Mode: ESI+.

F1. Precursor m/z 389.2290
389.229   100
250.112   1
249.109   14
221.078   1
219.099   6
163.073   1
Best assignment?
Likely formula C21H34O5 ([M+Na]+, ion C21H34NaO5+). It comes off at 368 s.
Annotated peaks: 389.229: precursor | 249.109: C12H18NaO4+ | 221.078: C10H14NaO4+ | 219.099: C11H16NaO3+ | 163.073: C8H12NaO2+

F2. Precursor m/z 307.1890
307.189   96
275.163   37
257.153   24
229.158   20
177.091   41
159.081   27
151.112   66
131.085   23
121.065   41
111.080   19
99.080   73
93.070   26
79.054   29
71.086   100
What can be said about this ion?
Ion formula probably C18H27O4+. Another ion of the same compound would help confirm this. It comes off at 332 s.
Annotated peaks: 307.189: precursor | 275.163: C17H23O3+ | 257.153: C17H21O2+ | 229.158: C16H21O+ | 177.091: C11H13O2+ | 159.081: C11H11O+ | 151.112: C10H15O+ | 131.085: C10H11+ | 121.065: C8H9O+ | 111.080: C7H11O+ | 99.080: C6H11O+ | 93.070: C7H9+ | 79.054: C6H7+ | 71.086: C5H11+

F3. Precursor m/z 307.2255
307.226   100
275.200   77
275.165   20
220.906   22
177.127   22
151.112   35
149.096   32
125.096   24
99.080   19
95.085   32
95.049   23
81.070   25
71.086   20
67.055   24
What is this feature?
Ion formula C19H31O3+; adduct and structure open. It comes off at 351 s.
Annotated peaks: 307.226: precursor | 275.200: C18H27O2+ | 177.127: C12H17O+ | 151.112: C10H15O+ | 149.096: C10H13O+ | 125.096: C8H13O+ | 99.080: C6H11O+ | 95.085: C7H11+ | 95.049: C6H7O+ | 81.070: C6H9+ | 71.086: C5H11+ | 67.055: C5H7+

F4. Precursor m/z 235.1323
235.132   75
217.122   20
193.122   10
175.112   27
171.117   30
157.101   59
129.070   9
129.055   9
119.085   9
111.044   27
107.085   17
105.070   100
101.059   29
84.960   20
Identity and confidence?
Ion formula C14H19O3+; adduct and structure open. It comes off at 353 s.
Annotated peaks: 235.132: precursor | 217.122: C14H17O2+ | 193.122: C12H17O2+ | 175.112: C12H15O+ | 171.117: C13H15+ | 157.101: C12H13+ | 129.070: C10H9+ | 129.055: C6H9O3+ | 119.085: C9H11+ | 111.044: C6H7O2+ | 107.085: C8H11+ | 105.070: C8H9+ | 101.059: C5H9O2+

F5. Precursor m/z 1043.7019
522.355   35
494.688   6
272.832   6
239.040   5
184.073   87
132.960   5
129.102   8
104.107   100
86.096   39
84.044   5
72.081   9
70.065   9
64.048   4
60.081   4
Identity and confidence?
Ion formula C52H105N2O14P2+; adduct and structure open. It comes off at 385 s.
Annotated peaks: 239.040: C7H11O9+ | 184.073: C5H15NO4P+ | 129.102: C6H13N2O+ | 104.107: C5H14NO+ | 86.096: C5H12N+ | 84.044: C4H6NO+ | 72.081: C4H10N+ | 70.065: C4H8N+ | 60.081: C3H10N+

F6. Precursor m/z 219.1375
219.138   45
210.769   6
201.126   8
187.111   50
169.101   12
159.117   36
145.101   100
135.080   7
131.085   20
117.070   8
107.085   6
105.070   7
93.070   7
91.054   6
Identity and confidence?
Ion formula C14H19O2+; adduct and structure open. It comes off at 333 s.
Annotated peaks: 219.138: precursor | 201.126: C14H17O+ | 187.111: C13H15O+ | 169.101: C13H13+ | 159.117: C12H15+ | 145.101: C11H13+ | 135.080: C9H11O+ | 131.085: C10H11+ | 117.070: C9H9+ | 107.085: C8H11+ | 105.070: C8H9+ | 93.070: C7H9+ | 91.054: C7H7+

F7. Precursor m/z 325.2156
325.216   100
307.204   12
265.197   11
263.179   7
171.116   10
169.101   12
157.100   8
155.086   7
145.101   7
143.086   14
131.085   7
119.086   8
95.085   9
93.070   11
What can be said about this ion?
Ion formula C22H29O2+; adduct and structure open. Likely class: Steroids and steroid derivatives. It comes off at 357 s.
Annotated peaks: 325.216: precursor | 307.204: C22H27O+ | 263.179: C20H23+ | 171.116: C13H15+ | 169.101: C13H13+ | 157.100: C12H13+ | 155.086: C12H11+ | 145.101: C11H13+ | 143.086: C11H11+ | 131.085: C10H11+ | 119.086: C9H11+ | 95.085: C7H11+ | 93.070: C7H9+

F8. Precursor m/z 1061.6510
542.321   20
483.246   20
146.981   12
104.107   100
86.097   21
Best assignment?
Ion formula C52H100N2NaO14P2+; adduct and structure open. Likely class: Glycerophospholipids. It comes off at 362 s.
Annotated peaks: 146.981: C2H5NaO4P+ | 104.107: C5H14NO+ | 86.097: C5H12N+

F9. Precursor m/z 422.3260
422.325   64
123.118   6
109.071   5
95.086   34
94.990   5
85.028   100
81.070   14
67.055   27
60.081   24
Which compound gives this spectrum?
Ion formula C25H44NO4+; adduct and structure open. Likely class: Fatty Acyls. It comes off at 368 s.
Annotated peaks: 422.325: precursor | 95.086: C7H11+ | 85.028: C4H5O2+ | 81.070: C6H9+ | 67.055: C5H7+ | 60.081: C3H10N+

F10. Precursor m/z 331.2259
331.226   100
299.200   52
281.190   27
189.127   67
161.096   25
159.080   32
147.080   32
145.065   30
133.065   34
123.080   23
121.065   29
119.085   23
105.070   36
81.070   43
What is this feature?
Ion formula C21H31O3+; adduct and structure open. It comes off at 356 s.
Possible structures for C21H32O4 [M+H-H2O]+ (probability): CCCCCC(O)C=CC1=C(CC=CCCCC(=O)OC)C(=O)CC1 (13%) | something else (87%)
Annotated peaks: 331.226: precursor | 299.200: C20H27O2+ | 281.190: C20H25O+ | 189.127: C13H17O+ | 161.096: C11H13O+ | 159.080: C11H11O+ | 147.080: C10H11O+ | 145.065: C10H9O+ | 133.065: C9H9O+ | 123.080: C8H11O+ | 121.065: C8H9O+ | 119.085: C9H11+ | 105.070: C8H9+ | 81.070: C6H9+

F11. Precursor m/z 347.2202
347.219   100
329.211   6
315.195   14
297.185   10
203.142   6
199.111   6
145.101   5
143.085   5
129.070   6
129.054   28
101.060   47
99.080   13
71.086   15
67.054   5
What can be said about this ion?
Ion formula C21H31O4+; adduct and structure open. It comes off at 341 s.
Annotated peaks: 347.219: precursor | 329.211: C21H29O3+ | 315.195: C20H27O3+ | 297.185: C20H25O2+ | 203.142: C14H19O+ | 199.111: C14H15O+ | 145.101: C11H13+ | 143.085: C11H11+ | 129.070: C10H9+ | 129.054: C6H9O3+ | 101.060: C5H9O2+ | 99.080: C6H11O+ | 71.086: C5H11+ | 67.054: C5H7+

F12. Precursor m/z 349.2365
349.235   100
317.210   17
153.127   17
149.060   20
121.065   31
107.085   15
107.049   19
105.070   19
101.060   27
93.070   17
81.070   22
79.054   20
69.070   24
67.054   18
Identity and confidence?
Ion formula C21H33O4+; adduct and structure open. It comes off at 372 s.
Annotated peaks: 349.235: precursor | 317.210: C20H29O3+ | 153.127: C10H17O+ | 149.060: C9H9O2+ | 121.065: C8H9O+ | 107.085: C8H11+ | 107.049: C7H7O+ | 105.070: C8H9+ | 101.060: C5H9O2+ | 93.070: C7H9+ | 81.070: C6H9+ | 79.054: C6H7+ | 69.070: C5H9+ | 67.054: C5H7+

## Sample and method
Sample origin: Mus musculus
Instrument: Q Exactive
Preparation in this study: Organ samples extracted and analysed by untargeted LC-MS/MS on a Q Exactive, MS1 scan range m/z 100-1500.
Sex: female
Data set: ABX 3D Mouse Plates 22-28
